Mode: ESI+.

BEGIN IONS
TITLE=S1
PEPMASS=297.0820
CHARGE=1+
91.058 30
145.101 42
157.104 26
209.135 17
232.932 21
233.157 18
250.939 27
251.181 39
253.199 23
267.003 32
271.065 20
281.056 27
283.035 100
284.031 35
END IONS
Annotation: No confident match or formula. Observed at 3.3 min.

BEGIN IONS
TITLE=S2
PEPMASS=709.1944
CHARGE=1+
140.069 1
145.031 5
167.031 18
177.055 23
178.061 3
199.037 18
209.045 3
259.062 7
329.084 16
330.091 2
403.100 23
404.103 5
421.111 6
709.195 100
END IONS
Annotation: Ion C30H38NaO18+, likely [M+Na]+ of C30H38O18; structure open. Observed at 3.2 min.
Structure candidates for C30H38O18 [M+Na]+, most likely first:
COc1cc(C=CC(=O)OCC2OC(COC(C)=O)(OC3OC(COC(C)=O)C(OC(C)=O)C(OC(C)=O)C3O)C(O)C2O)ccc1O (in silico), p=15%
COc1cc(C=CC(=O)OC2C(O)C(CO)OC2(COC(C)=O)OC2OC(COC(C)=O)C(O)C(OC(C)=O)C2OC(C)=O)ccc1O, p=5%
COc1cc(C=CC(=O)OCC2OC(COC(C)=O)(OC3OC(COC(C)=O)C(OC(C)=O)C(O)C3OC(C)=O)C(O)C2O)ccc1O, p=5%
none of these, p=75%
Annotated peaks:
167.031 C6H8NaO4+
177.055 C10H9O3+
199.037 C10H8NaO3+
209.045 C10H9O5+
329.084 C12H18NaO9+
403.100 C18H20NaO9+
709.195 C30H38NaO18+ precursor

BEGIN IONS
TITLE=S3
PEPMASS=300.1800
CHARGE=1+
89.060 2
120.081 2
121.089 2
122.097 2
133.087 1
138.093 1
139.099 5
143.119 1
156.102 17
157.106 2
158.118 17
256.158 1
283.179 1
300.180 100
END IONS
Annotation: Ion formula C15H26NO5+; adduct and structure open. Observed at 1.7 min.
Annotated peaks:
89.060 C4H9O2+
120.081 C8H10N+
122.097 C8H12N+
156.102 C8H14NO2+
158.118 C8H16NO2+
300.180 C15H26NO5+ precursor

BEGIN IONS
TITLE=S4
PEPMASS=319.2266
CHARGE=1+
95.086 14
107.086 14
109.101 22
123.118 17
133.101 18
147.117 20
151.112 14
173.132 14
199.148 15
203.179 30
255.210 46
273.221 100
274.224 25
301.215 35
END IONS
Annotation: Ion formula C20H31O3+; adduct and structure open. Class: Prenol lipids. Observed at 3.9 min.
Annotated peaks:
95.086 C7H11+
107.086 C8H11+
109.101 C8H13+
147.117 C11H15+
151.112 C10H15O+
173.132 C13H17+
199.148 C15H19+
203.179 C15H23+
255.210 C19H27+ loss of CH2O2 + H2O
273.221 C19H29O+ loss of CH2O2
301.215 C20H29O2+ loss of H2O

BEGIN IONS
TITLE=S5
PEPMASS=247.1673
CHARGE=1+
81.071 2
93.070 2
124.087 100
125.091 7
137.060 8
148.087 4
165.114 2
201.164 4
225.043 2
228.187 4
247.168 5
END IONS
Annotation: Ion formula C12H19N6+; adduct and structure open. Observed at 3.7 min.
Annotated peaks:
124.087 C6H10N3+
247.168 C12H19N6+ precursor

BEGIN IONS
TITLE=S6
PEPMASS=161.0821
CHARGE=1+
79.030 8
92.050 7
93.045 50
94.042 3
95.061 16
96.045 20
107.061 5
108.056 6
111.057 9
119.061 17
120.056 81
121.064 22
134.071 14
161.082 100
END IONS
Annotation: Ion formula C8H9N4+; adduct and structure open. Observed at 0.5 min.
Annotated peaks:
92.050 C6H6N+ loss of C2H3N3
93.045 C5H5N2+ loss of C3H4N2
95.061 C5H7N2+ loss of C3H2N2
107.061 C6H7N2+ loss of C2H2N2
108.056 C5H6N3+ loss of C3H3N
119.061 C7H7N2+ loss of CH2N2
120.056 C6H6N3+ loss of C2H3N
121.064 C6H7N3+•
134.071 C7H8N3+ loss of HCN
161.082 C8H9N4+ precursor

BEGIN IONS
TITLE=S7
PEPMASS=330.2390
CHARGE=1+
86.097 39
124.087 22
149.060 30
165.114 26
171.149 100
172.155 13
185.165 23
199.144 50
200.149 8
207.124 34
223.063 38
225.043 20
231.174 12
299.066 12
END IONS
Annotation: Ion C16H32N3O4+, likely [M+H]+ of C16H31N3O4; structure open. Observed at 2.0 min.
Structure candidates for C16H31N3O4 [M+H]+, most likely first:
Val-Val-Ile, CCC(C)C(NC(=O)C(NC(=O)C(N)C(C)C)C(C)C)C(=O)O, p=6%
Val-Val-Leu, CC(C)CC(NC(=O)C(NC(=O)C(N)C(C)C)C(C)C)C(=O)O, p=4%
none of these, p=90%
Annotated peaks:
86.097 C5H12N+
124.087 C6H10N3+
149.060 C9H9O2+
171.149 C9H19N2O+
185.165 C10H21N2O+
199.144 C10H19N2O2+
231.174 C14H21N3+•

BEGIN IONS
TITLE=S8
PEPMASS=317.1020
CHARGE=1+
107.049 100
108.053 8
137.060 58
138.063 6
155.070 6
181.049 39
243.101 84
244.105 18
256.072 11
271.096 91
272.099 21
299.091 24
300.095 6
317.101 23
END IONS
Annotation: Ion C17H17O6+, likely [M+H]+ of C17H16O6; structure open. Observed at 3.4 min.
Structure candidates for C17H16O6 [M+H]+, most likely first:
6-Methyl-7-O-methylaromadendrin, COc1cc2c(c(O)c1C)C(=O)C(O)C(c1ccc(O)cc1)O2, p=6%
COc1cc(OC)c2c(c1)OC(O)(Cc1ccc(O)cc1)C2=O (in silico), p=5%
UNII-2NV2ISC8M2, COc1cc(OC)c2c(c1)OC(c1ccc(O)cc1)C(O)C2=O, p=3%
none of these, p=86%
Annotated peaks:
107.049 C7H7O+
137.060 C8H9O2+
155.070 C8H11O3+
181.049 C9H9O4+
243.101 C15H15O3+ loss of C2H2O3
256.072 C15H12O4+•
271.096 C16H15O4+ loss of CH2O2
299.091 C17H15O5+ loss of H2O
317.101 C17H17O6+ precursor

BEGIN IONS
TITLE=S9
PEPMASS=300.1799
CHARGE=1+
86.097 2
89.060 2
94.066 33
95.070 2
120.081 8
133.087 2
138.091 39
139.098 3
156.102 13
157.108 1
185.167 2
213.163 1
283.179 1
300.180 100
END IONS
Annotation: C15H25NO5, seen as [M+H]+. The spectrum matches Rinderine, CC(C)C(O)(C(=O)OCC1=CCN2CCC(O)C12)C(C)O (MSI level 2). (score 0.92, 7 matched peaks). Observed at 0.8 min.
Annotated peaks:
94.066 C6H8N+
120.081 C8H10N+
138.091 C8H12NO+ (*CC1=CCN2CCC(O)C12)
156.102 C8H14NO2+ (*OCC1=CCN2CCC(O)C12)
300.180 C15H26NO5+ precursor

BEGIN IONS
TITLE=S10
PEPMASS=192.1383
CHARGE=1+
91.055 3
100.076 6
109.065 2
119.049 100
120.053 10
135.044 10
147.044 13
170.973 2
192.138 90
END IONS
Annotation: Ion formula C12H18NO+; adduct and structure open. Class: Benzene and substituted derivatives. Observed at 3.8 min.
Annotated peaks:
100.076 C5H10NO+ loss of C7H8
119.049 C8H7O+ loss of C4H11N
192.138 C12H18NO+ precursor

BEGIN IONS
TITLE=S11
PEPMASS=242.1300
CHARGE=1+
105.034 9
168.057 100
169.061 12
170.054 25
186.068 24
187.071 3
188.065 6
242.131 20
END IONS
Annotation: [M+H]+ of C13H20ClNO: threo-Dihydrobupropion, CC(NC(C)(C)C)C(O)c1cccc(Cl)c1. Class: Benzene and substituted derivatives. Observed at 2.7 min.
Structure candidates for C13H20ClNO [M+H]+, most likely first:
threo-Dihydrobupropion, CC(NC(C)(C)C)C(O)c1cccc(Cl)c1, p=96%
none of these, p=4%
Annotated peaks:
105.034 C7H5O+
168.057 C9H11ClN+ loss of C4H10O
186.068 C9H13ClNO+ (*NC(C)C(O)c1cccc(Cl)c1)
242.131 C13H21ClNO+ precursor

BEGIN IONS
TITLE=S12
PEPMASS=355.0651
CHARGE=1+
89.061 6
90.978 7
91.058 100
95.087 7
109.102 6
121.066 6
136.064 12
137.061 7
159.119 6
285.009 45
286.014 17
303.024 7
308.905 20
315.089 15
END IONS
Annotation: Unknown. Observed at 3.3 min.

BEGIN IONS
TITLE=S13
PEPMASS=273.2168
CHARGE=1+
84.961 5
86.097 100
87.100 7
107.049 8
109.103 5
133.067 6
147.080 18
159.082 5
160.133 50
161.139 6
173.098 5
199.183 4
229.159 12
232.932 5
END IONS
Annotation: Ion C14H29N2O3+, likely [M+H]+ of C14H28N2O3; structure open. Observed at 2.9 min.
Annotated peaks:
86.097 C5H12N+
107.049 C7H7O+
147.080 C10H11O+
160.133 C8H18NO2+

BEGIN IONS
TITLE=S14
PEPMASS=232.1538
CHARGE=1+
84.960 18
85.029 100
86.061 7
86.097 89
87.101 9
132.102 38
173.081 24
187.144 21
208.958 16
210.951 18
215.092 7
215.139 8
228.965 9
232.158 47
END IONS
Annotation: Ion formula C11H22NO4+; adduct and structure open. Observed at 0.6 min.
Annotated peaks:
85.029 C4H5O2+
86.097 C5H12N+
132.102 C6H14NO2+
173.081 C8H13O4+ loss of C3H9N

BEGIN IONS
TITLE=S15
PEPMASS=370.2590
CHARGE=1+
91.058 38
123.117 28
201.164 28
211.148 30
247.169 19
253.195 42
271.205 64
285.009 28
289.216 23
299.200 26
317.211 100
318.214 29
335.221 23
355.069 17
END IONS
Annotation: Ion C20H36NO5+, likely [M+NH4]+ of C20H32O5; structure open. Observed at 3.9 min.
Annotated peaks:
123.117 C9H15+
201.164 C15H21+
253.195 C19H25+
271.205 C19H27O+ loss of CH9NO4
289.216 C19H29O2+ loss of CH7NO3
299.200 C20H27O2+ loss of H9NO3
317.211 C20H29O3+ loss of 2 H2O + NH3
335.221 C20H31O4+ loss of H2O + NH3

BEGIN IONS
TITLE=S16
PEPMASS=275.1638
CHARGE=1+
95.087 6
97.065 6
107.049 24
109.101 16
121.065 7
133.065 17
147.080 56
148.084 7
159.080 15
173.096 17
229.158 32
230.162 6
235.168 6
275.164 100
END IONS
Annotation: Ion formula C17H23O3+; adduct and structure open. Observed at 2.9 min.
Annotated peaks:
97.065 C6H9O+
107.049 C7H7O+
109.101 C8H13+
121.065 C8H9O+
133.065 C9H9O+
147.080 C10H11O+
159.080 C11H11O+
173.096 C12H13O+
229.158 C16H21O+ loss of CH2O2
275.164 C17H23O3+ precursor

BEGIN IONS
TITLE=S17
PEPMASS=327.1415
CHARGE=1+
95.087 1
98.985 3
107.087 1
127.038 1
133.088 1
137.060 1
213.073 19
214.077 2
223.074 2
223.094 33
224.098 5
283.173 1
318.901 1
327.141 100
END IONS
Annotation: Ion C14H24NaO7+, likely [M+Na]+ of C14H24O7; structure open. Observed at 3.5 min.
Structure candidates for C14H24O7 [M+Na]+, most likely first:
CCOC(=O)CC(C)OC(=O)CC(C)OC(=O)CC(C)O, p=35%
none of these, p=65%
Annotated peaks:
127.038 C6H7O3+
213.073 C8H14NaO5+
223.094 C10H16NaO4+
327.141 C14H24NaO7+ precursor

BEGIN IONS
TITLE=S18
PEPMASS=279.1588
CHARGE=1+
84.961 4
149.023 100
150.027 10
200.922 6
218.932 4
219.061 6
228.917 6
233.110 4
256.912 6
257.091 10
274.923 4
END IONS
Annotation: Ion C16H23O4+, likely [M+H]+ of C16H22O4; structure open. Class: Benzene and substituted derivatives. Observed at 1.8 min.
Structure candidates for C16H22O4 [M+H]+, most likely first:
Dibutyl phthalate, CCCCOC(=O)c1ccccc1C(=O)OCCCC, p=30%
Diisobutyl phthalate, CC(C)COC(=O)c1ccccc1C(=O)OCC(C)C, p=6%
di-sec-butyl phthalate, CCC(C)OC(=O)c1ccccc1C(=O)OC(C)CC, p=6%
Di-tert-butyl phthalate, CC(C)(C)OC(=O)c1ccccc1C(=O)OC(C)(C)C, p=4%
MEHP, CCCCC(CC)COC(=O)c1ccccc1C(=O)O, p=4%
none of these, p=50%
Annotated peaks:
149.023 C8H5O3+

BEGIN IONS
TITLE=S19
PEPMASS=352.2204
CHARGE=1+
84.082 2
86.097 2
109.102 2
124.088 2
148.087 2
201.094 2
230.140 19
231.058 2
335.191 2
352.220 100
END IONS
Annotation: Ion C16H31N3NaO4+, likely [M+Na]+ of C16H31N3O4; structure open. Another ion of the same compound would help confirm this. Observed at 2.3 min.
Annotated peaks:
86.097 C5H12N+
109.102 C8H13+
124.088 C6H10N3+
148.087 C8H10N3+
230.140 C11H20NO4+
352.220 C16H31N3NaO4+ precursor

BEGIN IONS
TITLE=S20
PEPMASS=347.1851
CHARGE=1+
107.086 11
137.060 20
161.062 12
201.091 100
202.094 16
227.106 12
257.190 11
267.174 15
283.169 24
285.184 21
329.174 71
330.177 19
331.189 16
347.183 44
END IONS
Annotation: Ion formula C20H27O5+; adduct and structure open. Observed at 3.4 min.
Annotated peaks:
107.086 C8H11+
137.060 C8H9O2+
201.091 C13H13O2+
227.106 C15H15O2+
257.190 C18H25O+ loss of C2H2O4
267.174 C19H23O+ loss of CH4O4
283.169 C19H23O2+ loss of CH2O2 + H2O
285.184 C19H25O2+ loss of CH2O3
329.174 C20H25O4+ loss of H2O
347.183 C20H27O5+ precursor

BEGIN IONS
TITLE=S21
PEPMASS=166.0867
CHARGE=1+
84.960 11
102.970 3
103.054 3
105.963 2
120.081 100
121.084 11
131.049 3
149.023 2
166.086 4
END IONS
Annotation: Putatively Phenylalanine (C9H11NO2, [M+H]+): NC(Cc1ccccc1)C(=O)O. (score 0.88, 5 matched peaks). Observed at 0.5 min.
Annotated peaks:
103.054 C8H7+ loss of CH5NO2
120.081 C8H10N+ loss of CH2O2
131.049 C9H7O+ loss of H2O + NH3
166.086 C9H12NO2+ precursor

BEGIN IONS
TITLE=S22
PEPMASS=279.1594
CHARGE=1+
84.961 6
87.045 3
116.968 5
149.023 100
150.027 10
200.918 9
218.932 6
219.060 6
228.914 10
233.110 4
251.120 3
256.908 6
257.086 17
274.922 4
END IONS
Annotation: Ion C16H23O4+, likely [M+H]+ of C16H22O4; structure open. Observed at 0.7 min.
Structure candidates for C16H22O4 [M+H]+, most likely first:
Dibutyl phthalate, CCCCOC(=O)c1ccccc1C(=O)OCCCC, p=30%
Diisobutyl phthalate, CC(C)COC(=O)c1ccccc1C(=O)OCC(C)C, p=6%
di-sec-butyl phthalate, CCC(C)OC(=O)c1ccccc1C(=O)OC(C)CC, p=6%
Di-tert-butyl phthalate, CC(C)(C)OC(=O)c1ccccc1C(=O)OC(C)(C)C, p=4%
MEHP, CCCCC(CC)COC(=O)c1ccccc1C(=O)O, p=4%
none of these, p=50%
Annotated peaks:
149.023 C8H5O3+

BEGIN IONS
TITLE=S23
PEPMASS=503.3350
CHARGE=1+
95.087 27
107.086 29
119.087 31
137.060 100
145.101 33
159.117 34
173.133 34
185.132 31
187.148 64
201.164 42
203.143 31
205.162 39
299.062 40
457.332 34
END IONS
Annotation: Ion formula C30H47O6+; adduct and structure open. Observed at 3.8 min.
Annotated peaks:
107.086 C8H11+
137.060 C8H9O2+
145.101 C11H13+
159.117 C12H15+
173.133 C13H17+
185.132 C14H17+
187.148 C14H19+
201.164 C15H21+
203.143 C14H19O+
457.332 C29H45O4+ loss of CH2O2

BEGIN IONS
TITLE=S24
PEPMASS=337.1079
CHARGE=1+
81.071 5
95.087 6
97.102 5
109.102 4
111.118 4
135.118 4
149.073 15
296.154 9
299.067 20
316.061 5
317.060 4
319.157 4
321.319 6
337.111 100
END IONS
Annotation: Unassigned. Observed at 2.7 min.

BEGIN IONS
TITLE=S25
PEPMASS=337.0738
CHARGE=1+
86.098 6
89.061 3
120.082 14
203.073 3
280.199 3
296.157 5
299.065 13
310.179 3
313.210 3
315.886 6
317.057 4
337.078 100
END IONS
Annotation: Not annotated. Observed at 2.0 min.

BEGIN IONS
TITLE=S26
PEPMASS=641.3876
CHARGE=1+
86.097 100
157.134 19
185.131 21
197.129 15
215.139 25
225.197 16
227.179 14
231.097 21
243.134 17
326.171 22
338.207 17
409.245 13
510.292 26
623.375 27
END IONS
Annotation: Ion C30H53N6O9+, likely [M+H]+ of C30H52N6O9; structure open. Observed at 3.7 min.
Annotated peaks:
86.097 C5H12N+
157.134 C8H17N2O+
197.129 C10H17N2O2+
215.139 C10H19N2O3+
225.197 C13H25N2O+
227.179 C17H23+
231.097 C9H15N2O5+
243.134 C11H19N2O4+
326.171 C15H24N3O5+
338.207 C17H28N3O4+
510.292 C24H40N5O7+
623.375 C30H51N6O8+ loss of H2O

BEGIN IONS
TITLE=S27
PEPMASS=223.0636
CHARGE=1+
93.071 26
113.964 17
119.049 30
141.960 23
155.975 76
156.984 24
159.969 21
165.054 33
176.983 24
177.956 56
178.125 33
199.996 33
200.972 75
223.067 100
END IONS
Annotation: No annotation. Observed at 2.2 min.

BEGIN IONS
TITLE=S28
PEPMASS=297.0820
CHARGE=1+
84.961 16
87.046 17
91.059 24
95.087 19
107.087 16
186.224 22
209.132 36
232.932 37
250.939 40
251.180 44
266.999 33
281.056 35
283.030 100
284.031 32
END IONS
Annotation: No annotation. Observed at 3.5 min.

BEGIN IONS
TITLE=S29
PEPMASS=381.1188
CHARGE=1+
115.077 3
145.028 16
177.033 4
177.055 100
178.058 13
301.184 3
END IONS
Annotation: Ion formula C18H21O9+; adduct and structure open. Observed at 3.2 min.
Annotated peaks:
145.028 C9H5O2+
177.055 C10H9O3+

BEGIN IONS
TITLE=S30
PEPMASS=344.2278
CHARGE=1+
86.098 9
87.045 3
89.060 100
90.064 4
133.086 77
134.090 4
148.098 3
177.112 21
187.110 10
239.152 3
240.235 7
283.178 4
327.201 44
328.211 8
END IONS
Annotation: [M+NH4]+ of C14H30O8: heptaethylene glycol, OCCOCCOCCOCCOCCOCCOCCO. Observed at 1.8 min.
Structure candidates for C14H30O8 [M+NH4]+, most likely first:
heptaethylene glycol, OCCOCCOCCOCCOCCOCCOCCO, p=94%
none of these, p=6%
Annotated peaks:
89.060 C4H9O2+ (*CCOCCO)
177.112 C8H17O4+ (*CCOCCOCCOCCO)
327.201 C14H31O8+ loss of NH3

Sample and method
Study organism: Homo sapiens
Instrument: Q Exactive
Preparation in this study: Soil swab extracts analysed by LC-MS/MS on a Q Exactive; injection blanks and an extraction blank included.
This injection: setting: pine forest; material: soil beneath corpse left hip; health: pre rupture; treatment: corpse decomposition; time: 0 days since placement
Data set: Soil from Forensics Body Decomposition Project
